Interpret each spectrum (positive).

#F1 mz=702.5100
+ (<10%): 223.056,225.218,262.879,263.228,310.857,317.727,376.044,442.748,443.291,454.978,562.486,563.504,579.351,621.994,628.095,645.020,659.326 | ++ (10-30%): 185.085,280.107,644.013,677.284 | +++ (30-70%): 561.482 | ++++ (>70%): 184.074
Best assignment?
Lipid: PC 30:2 (C38H72NO8P, [M+H]+). tR 451 s.
Fragment ions: 185.085 C12H11NO+•; 443.291 C24H44O5P+

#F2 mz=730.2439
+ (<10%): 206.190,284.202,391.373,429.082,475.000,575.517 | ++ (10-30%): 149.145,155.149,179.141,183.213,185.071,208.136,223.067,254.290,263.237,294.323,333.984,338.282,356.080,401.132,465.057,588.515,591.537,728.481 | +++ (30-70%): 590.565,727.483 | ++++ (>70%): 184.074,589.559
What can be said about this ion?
Unassigned. tR 523 s.

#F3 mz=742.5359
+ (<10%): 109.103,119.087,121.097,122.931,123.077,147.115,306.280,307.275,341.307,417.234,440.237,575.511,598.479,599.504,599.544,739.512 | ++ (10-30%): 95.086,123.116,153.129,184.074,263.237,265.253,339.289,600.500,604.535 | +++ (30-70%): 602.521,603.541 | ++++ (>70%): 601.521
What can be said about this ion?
Ion formula C41H77NO8P+; adduct and structure open. Class: Glycerophospholipids. tR 494 s.
Fragment ions: 95.086 C7H11+; 123.116 C9H15+; 153.129 C10H17O+; 184.074 C5H15NO4P+; 263.237 C18H31O+; 265.253 C18H33O+; 306.280 C20H36NO+; 339.289 C21H39O3+; 341.307 C21H41O3+; 599.504 C39H67O4+; 599.544 C40H71O3+; 600.500 C38H66NO4+; 601.521 C39H69O4+

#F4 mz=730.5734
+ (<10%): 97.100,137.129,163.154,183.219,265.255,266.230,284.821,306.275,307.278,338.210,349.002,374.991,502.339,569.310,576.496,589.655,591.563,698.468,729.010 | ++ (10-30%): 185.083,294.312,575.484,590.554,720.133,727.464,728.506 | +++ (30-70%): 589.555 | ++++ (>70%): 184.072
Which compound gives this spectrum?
Ion formula C41H81NO7P+; adduct and structure open. Class: Glycerophospholipids. tR 510 s.
Fragment ions: 184.072 C9H12O4+•; 265.255 C18H33O+; 575.484 C33H68O5P+; 589.555 C39H73O3+; 590.554 C38H72NO3+

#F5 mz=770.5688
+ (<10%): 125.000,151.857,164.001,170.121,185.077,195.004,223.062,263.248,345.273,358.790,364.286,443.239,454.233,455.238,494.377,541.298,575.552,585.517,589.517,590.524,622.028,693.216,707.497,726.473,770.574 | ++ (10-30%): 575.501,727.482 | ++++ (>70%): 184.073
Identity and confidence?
Ion formula C43H81NO8P+; adduct and structure open. tR 532 s.
Fragment ions: 125.000 C2H6O4P+; 184.073 C5H15NO4P+; 575.501 C37H67O4+; 589.517 C38H69O4+; 770.574 C43H81NO8P+ (precursor)

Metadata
Instrument: maXis
Run details: run type: blank; method: UPLC C18 reversed phase, maXis Q-TOF, ESI positive
Data set: Fungus-growing T. septentrionalis Gardens Extracts LC-MS/MS
